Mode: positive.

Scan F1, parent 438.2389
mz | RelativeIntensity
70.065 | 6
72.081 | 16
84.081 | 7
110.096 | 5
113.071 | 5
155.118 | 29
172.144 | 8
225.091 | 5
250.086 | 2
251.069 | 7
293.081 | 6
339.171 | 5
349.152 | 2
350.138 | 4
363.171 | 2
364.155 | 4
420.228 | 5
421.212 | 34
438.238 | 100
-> [M+H]+ of C25H31N3O4. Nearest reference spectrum Lunarine, O=C1CCC23C=CC(=O)NCCCCNCCCNC(=O)C=Cc4ccc(c2c4)OC3C1; the fit is partial, so an isomer is as likely. Class: Organoheterocyclic compounds > Coumarans. It comes off at 2.8 min.
Fragment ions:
  70.065 C4H8N+
  72.081 C4H10N+
  84.081 C5H10N+
  110.096 C7H12N+
  113.071 C5H9N2O+
  155.118 C8H15N2O+
  172.144 C8H18N3O+
  225.091 C15H13O2+
  251.069 C14H9N3O2+•
  293.081 C18H13O4+
  339.171 C20H23N2O3+ (loss of C5H9NO)
  350.138 C21H20NO4+ (loss of C4H12N2)
  363.171 C22H23N2O3+ (loss of C3H9NO)
  364.155 C22H22NO4+ (loss of C3H10N2)
  420.228 C25H30N3O3+ (loss of H2O)
  421.212 C25H29N2O4+ (loss of NH3)
  438.238 precursor

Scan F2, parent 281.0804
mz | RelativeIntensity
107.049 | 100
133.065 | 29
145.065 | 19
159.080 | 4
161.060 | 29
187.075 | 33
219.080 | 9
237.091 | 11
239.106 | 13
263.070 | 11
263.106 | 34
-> Ion formula C17H13O4+; adduct and structure open. It comes off at 3.3 min.
Fragment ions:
  107.049 C7H7O+
  133.065 C9H9O+
  145.065 C10H9O+
  161.060 C10H9O2+
  219.080 C16H11O+ (loss of CH2O3)
  237.091 C16H13O2+ (loss of CO2)
  263.070 C17H11O3+ (loss of H2O)

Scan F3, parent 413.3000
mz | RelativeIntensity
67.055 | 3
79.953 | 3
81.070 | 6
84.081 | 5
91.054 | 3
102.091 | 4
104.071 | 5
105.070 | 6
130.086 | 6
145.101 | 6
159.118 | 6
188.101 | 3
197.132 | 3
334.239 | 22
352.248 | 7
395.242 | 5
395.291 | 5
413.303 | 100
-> Tentative composition C22H41N2O5+. It comes off at 3.9 min.
Fragment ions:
  67.055 C5H7+
  81.070 C6H9+
  84.081 C5H10N+
  91.054 C7H7+
  102.091 C5H12NO+
  104.071 C4H10NO2+
  105.070 C8H9+
  130.086 C6H12NO2+
  145.101 C11H13+
  159.118 C12H15+
  197.132 C15H17+
  334.239 C20H32NO3+ (loss of C2H9NO2)
  352.248 C20H34NO4+ (loss of C2H7NO)
  395.291 C22H39N2O4+ (loss of H2O)
  413.303 precursor
Structure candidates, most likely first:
  Prostaglandin E2 Ethanolamide, CCCCCC(O)C=CC1C(O)CC(=O)C1CC=CCCCC(=O)NCCO as [M+NH4]+ (0.13)
  COCCNC(=O)C(C)C1CCC2(C)CCC(NC(=O)CCOC)C(C)C2C1O as [M+H]+ (0.03)
  Prostaglandin D2 ethanolamide, CCCCCC(O)C=CC1C(=O)CC(O)C1CC=CCCCC(=O)NCCO as [M+NH4]+ (0.03)
  not listed (0.81)

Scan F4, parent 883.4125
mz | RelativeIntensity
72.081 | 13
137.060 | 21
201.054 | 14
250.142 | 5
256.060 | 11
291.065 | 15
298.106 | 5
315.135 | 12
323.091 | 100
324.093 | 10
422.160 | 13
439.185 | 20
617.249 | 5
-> No annotation. It comes off at 4.0 min.

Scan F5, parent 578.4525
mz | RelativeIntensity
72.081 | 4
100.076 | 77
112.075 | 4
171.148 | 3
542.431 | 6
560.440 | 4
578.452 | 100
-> Level 3: C33H59N3O5 | [M+H]+ | N-acetyl-spermidine-CA or isomer | CC(=O)NCCCCNCCCNC(=O)CCC(C)C1CCC2C3C(O)CC4CC(O)CCC4(C)C3CC(O)C12C. It comes off at 4.1 min.
Fragment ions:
  72.081 C4H10N+
  100.076 C5H10NO+
  112.075 C6H10NO+
  171.148 C9H19N2O+
  542.431 C33H56N3O3+ (loss of 2 H2O)
  578.452 precursor

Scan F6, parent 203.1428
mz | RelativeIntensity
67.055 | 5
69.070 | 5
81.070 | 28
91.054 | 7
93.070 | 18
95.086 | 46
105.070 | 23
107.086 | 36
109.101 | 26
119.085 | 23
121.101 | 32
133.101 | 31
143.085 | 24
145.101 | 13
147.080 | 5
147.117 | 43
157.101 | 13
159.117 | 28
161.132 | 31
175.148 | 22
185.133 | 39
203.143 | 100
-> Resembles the [M+H-2H2O]+ spectrum of 5-hydroxyculmorin (CC1(C)C(O)CCC2(C)C3C(O)CC2(C)C(O)C31, m/z 219.1743); the precursor differs by -CH4. Ion formula C14H19O+. The link is tentative. It comes off at 5.1 min.
Fragment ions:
  67.055 C5H7+
  81.070 C6H9+
  91.054 C7H7+
  93.070 C7H9+
  95.086 C7H11+
  105.070 C8H9+ (loss of C6H10O)
  107.086 C8H11+ (loss of C6H8O)
  109.101 C8H13+ (loss of C6H6O)
  119.085 C9H11+ (loss of C5H8O)
  121.101 C9H13+ (loss of C5H6O)
  133.101 C10H13+ (loss of C4H6O)
  143.085 C11H11+ (loss of C3H8O)
  145.101 C11H13+ (loss of C3H6O)
  147.080 C10H11O+ (loss of C4H8)
  147.117 C11H15+ (loss of C3H4O)
  157.101 C12H13+ (loss of C2H6O)
  159.117 C12H15+ (loss of C2H4O)
  161.132 C12H17+ (loss of C2H2O)
  175.148 C13H19+ (loss of CO)
  185.133 C14H17+ (loss of H2O)
  203.143 precursor

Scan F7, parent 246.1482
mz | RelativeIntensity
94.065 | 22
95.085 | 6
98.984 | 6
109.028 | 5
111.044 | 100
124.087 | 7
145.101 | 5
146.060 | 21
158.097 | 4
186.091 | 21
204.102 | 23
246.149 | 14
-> Ion formula C15H20NO2+; adduct and structure open. It comes off at 5.5 min.
Fragment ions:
  94.065 C6H8N+
  95.085 C7H11+
  109.028 C6H5O2+
  111.044 C6H7O2+
  145.101 C11H13+
  146.060 C9H8NO+
  158.097 C11H12N+ (loss of C4H8O2)
  186.091 C12H12NO+ (loss of C3H8O)
  204.102 C12H14NO2+ (loss of C3H6)
  246.149 precursor

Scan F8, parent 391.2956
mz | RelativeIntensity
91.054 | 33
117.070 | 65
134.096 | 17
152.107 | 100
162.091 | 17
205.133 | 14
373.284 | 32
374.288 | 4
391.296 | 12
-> C23H39N2O3+; most likely C23H38N2O3 as [M+H]+. No structure assigned. Class: Carboxylic acids and derivatives. It comes off at 6.2 min.
Fragment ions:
  91.054 C7H7+
  117.070 C9H9+
  134.096 C9H12N+
  152.107 C9H14NO+
  162.091 C10H12NO+
  205.133 C12H17N2O+
  373.284 C23H37N2O2+ (loss of H2O)
  391.296 precursor
Structure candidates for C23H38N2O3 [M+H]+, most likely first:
  CCCCCCCCCCC(=O)NC(C)C(=O)NC(CO)Cc1ccccc1 (in silico) (0.16)
  not listed (0.84)

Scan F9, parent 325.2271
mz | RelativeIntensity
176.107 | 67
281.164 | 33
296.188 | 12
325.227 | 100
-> Ion formula C21H29N2O+; adduct and structure open. Class: Benzene and substituted derivatives. It comes off at 6.4 min.
Fragment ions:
  176.107 C11H14NO+
  281.164 C18H21N2O+ (loss of C3H8)
  296.188 C19H24N2O+•
  325.227 precursor

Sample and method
Species: Mus musculus
Instrument: Q Exactive
This injection: sleep: sleep deprivation; treatment: MV; latitude and longitude as deposited: 42.06 N, 87.67 W; time: pre sleep deprivation; method: C18 reverse phase, positive mode, Q Exactive; extract: methanol-water (1:1); strain: C57BL/6N; material: stool
Title: ONR Primary - Stool
Keywords: sleep, GNPS, ONR, Stool, Metabolomics
